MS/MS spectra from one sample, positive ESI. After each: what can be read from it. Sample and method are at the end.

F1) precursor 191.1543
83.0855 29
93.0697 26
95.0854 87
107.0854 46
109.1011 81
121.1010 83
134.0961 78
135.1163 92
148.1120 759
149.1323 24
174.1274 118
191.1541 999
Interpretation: C12H19N2+; most likely C12H18N2 as [M+H]+. No structure assigned. tR 7.4 min.
Assigned peaks: 191.1541: C12H19N2+ (precursor) | 174.1274: C12H16N+ (loss of NH3) | 148.1120: C10H14N+ (loss of C2H5N) | 135.1163: C10H15+ (loss of C2H4N2) | 134.0961: C9H12N+ (loss of C3H7N) | 121.1010: C9H13+ (loss of C3H6N2) | 109.1011: C8H13+ (loss of C4H6N2) | 107.0854: C8H11+ (loss of C4H8N2) | 95.0854: C7H11+ (loss of C5H8N2)
Possible structures for C12H18N2 [M+H]+ (probability): 1-(2,3-dimethylphenyl)piperazine, Cc1cccc(N2CCNCC2)c1C (0.07) | 1-(3,4-dimethylphenyl)piperazine, Cc1ccc(N2CCNCC2)cc1C (0.04) | 1-(3,5-dimethylphenyl)piperazine, Cc1cc(C)cc(N2CCNCC2)c1 (0.04) | none of these (0.85)

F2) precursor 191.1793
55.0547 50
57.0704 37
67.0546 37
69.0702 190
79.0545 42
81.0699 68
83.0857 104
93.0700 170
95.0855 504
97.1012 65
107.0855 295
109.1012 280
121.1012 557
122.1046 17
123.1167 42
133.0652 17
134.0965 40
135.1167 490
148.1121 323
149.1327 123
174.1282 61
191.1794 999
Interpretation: Ion formula C14H23+; adduct and structure open. tR 7.6 min.
Assigned peaks: 191.1794: C14H23+ (precursor) | 149.1327: C11H17+ (loss of C3H6) | 135.1167: C10H15+ (loss of C4H8) | 123.1167: C9H15+ (loss of C5H8) | 121.1012: C9H13+ (loss of C5H10) | 109.1012: C8H13+ (loss of C6H10) | 107.0855: C8H11+ (loss of C6H12) | 97.1012: C7H13+ (loss of C7H10) | 95.0855: C7H11+ (loss of C7H12) | 93.0700: C7H9+ (loss of C7H14) | 83.0857: C6H11+ (loss of C8H12) | 81.0699: C6H9+ (loss of C8H14) | 79.0545: C6H7+ (loss of C8H16) | 69.0702: C5H9+ (loss of C9H14) | 67.0546: C5H7+ (loss of C9H16) | 57.0704: C4H9+ (loss of C10H14) | 55.0547: C4H7+ (loss of C10H16)

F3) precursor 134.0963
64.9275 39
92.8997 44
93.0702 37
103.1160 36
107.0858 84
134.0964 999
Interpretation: Ion formula C9H12N+; adduct and structure open. tR 7.8 min.
Assigned peaks: 134.0964: C9H12N+ (precursor) | 107.0858: C8H11+ (loss of HCN) | 93.0702: C7H9+ (loss of C2H3N)

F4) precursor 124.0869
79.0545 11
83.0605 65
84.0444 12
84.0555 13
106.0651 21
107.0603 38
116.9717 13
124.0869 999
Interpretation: Ion formula C6H10N3+; adduct and structure open. tR 7.8 min.
Assigned peaks: 124.0869: C6H10N3+ (precursor) | 107.0603: C6H7N2+ (loss of NH3) | 84.0555: C3H6N3+ (loss of C3H4) | 83.0605: C4H7N2+ (loss of C2H3N)

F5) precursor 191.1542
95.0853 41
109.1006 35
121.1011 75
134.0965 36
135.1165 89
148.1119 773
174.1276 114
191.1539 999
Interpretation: C12H19N2+; most likely C12H18N2 as [M+H]+. No structure assigned. tR 7.8 min.
Assigned peaks: 191.1539: C12H19N2+ (precursor) | 174.1276: C12H16N+ (loss of NH3) | 148.1119: C10H14N+ (loss of C2H5N) | 135.1165: C10H15+ (loss of C2H4N2) | 134.0965: C9H12N+ (loss of C3H7N) | 121.1011: C9H13+ (loss of C3H6N2) | 109.1006: C8H13+ (loss of C4H6N2) | 95.0853: C7H11+ (loss of C5H8N2)
Possible structures for C12H18N2 [M+H]+ (probability): 1-(2,3-dimethylphenyl)piperazine, Cc1cccc(N2CCNCC2)c1C (0.07) | 1-(3,4-dimethylphenyl)piperazine, Cc1ccc(N2CCNCC2)cc1C (0.04) | 1-(3,5-dimethylphenyl)piperazine, Cc1cc(C)cc(N2CCNCC2)c1 (0.04) | none of these (0.85)

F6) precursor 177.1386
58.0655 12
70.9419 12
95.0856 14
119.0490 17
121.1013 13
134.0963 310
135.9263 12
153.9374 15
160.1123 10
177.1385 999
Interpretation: C11H17N2+; most likely C11H16N2 as [M+H]+. No structure assigned. tR 7.8 min.
Assigned peaks: 177.1385: C11H17N2+ (precursor) | 134.0963: C9H12N+ (loss of C2H5N) | 121.1013: C9H13+ (loss of C2H4N2) | 95.0856: C7H11+ (loss of C4H6N2)
Possible structures for C11H16N2 [M+H]+ (probability): 1-(3-Methylphenyl)piperazine, Cc1cccc(N2CCNCC2)c1 (0.20) | 1-(4-methylphenyl)piperazine, Cc1ccc(N2CCNCC2)cc1 (0.05) | Ortho-Methylphenylpiperazine, Cc1ccccc1N1CCNCC1 (0.03) | 1-methyl-3-phenylpiperazine, CN1CCNC(c2ccccc2)C1 (0.03) | none of these (0.69)

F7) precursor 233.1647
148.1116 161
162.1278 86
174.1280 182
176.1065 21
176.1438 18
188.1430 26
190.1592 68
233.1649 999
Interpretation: C14H21N2O+; most likely C14H20N2O as [M+H]+. No structure assigned. tR 7.9 min.
Assigned peaks: 233.1649: C14H21N2O+ (precursor) | 190.1592: C13H20N+ (loss of HNCO) | 188.1430: C13H18N+ (loss of CH3NO) | 176.1438: C12H18N+ (loss of C2H3NO) | 176.1065: C11H14NO+ (loss of C3H7N) | 174.1280: C12H16N+ (loss of C2H5NO) | 162.1278: C11H16N+ (loss of C3H5NO) | 148.1116: C10H14N+ (loss of C4H7NO)

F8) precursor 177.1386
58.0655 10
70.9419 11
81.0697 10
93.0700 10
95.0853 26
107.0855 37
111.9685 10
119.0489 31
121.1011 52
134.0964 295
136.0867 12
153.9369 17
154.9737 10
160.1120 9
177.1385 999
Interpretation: C11H17N2+; most likely C11H16N2 as [M+H]+. No structure assigned. tR 8.0 min.
Assigned peaks: 177.1385: C11H17N2+ (precursor) | 134.0964: C9H12N+ (loss of C2H5N) | 121.1011: C9H13+ (loss of C2H4N2) | 107.0855: C8H11+ (loss of C3H6N2) | 95.0853: C7H11+ (loss of C4H6N2)
Possible structures for C11H16N2 [M+H]+ (probability): 1-(3-Methylphenyl)piperazine, Cc1cccc(N2CCNCC2)c1 (0.20) | 1-(4-methylphenyl)piperazine, Cc1ccc(N2CCNCC2)cc1 (0.05) | Ortho-Methylphenylpiperazine, Cc1ccccc1N1CCNCC1 (0.03) | 1-methyl-3-phenylpiperazine, CN1CCNC(c2ccccc2)C1 (0.03) | none of these (0.69)

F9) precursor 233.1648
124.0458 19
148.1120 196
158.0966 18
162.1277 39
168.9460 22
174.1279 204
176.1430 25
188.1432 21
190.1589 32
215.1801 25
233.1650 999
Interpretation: C14H21N2O+; most likely C14H20N2O as [M+H]+. No structure assigned. tR 8.0 min.
Assigned peaks: 233.1650: C14H21N2O+ (precursor) | 190.1589: C13H20N+ (loss of HNCO) | 188.1432: C13H18N+ (loss of CH3NO) | 176.1430: C12H18N+ (loss of C2H3NO) | 174.1279: C12H16N+ (loss of C2H5NO) | 162.1277: C11H16N+ (loss of C3H5NO) | 158.0966: C11H12N+ (loss of C3H9NO) | 148.1120: C10H14N+ (loss of C4H7NO)

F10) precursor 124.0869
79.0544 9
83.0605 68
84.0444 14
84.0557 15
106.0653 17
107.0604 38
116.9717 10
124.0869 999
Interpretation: Ion formula C6H10N3+; adduct and structure open. tR 8.1 min.
Assigned peaks: 124.0869: C6H10N3+ (precursor) | 107.0604: C6H7N2+ (loss of NH3) | 84.0557: C3H6N3+ (loss of C3H4) | 83.0605: C4H7N2+ (loss of C2H3N)

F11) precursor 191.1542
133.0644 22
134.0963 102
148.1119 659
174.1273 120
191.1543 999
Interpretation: C12H19N2+; most likely C12H18N2 as [M+H]+. No structure assigned. tR 8.1 min.
Assigned peaks: 191.1543: C12H19N2+ (precursor) | 174.1273: C12H16N+ (loss of NH3) | 148.1119: C10H14N+ (loss of C2H5N) | 134.0963: C9H12N+ (loss of C3H7N)

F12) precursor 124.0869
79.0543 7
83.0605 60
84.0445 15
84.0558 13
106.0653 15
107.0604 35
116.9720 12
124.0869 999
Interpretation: Ion formula C6H10N3+; adduct and structure open. tR 8.3 min.
Assigned peaks: 124.0869: C6H10N3+ (precursor) | 107.0604: C6H7N2+ (loss of NH3) | 84.0558: C3H6N3+ (loss of C3H4) | 83.0605: C4H7N2+ (loss of C2H3N)

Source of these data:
Source: Rattus norvegicus
Mass spectrometer: Q Exactive
Study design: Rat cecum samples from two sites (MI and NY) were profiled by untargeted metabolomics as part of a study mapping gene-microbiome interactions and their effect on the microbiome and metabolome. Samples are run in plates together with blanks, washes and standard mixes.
Extract: 50% MeOH
Material: cecum
Method: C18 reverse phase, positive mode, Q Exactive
Setting: site MI
Project: CMI - SEED - Cecum Metabolomics
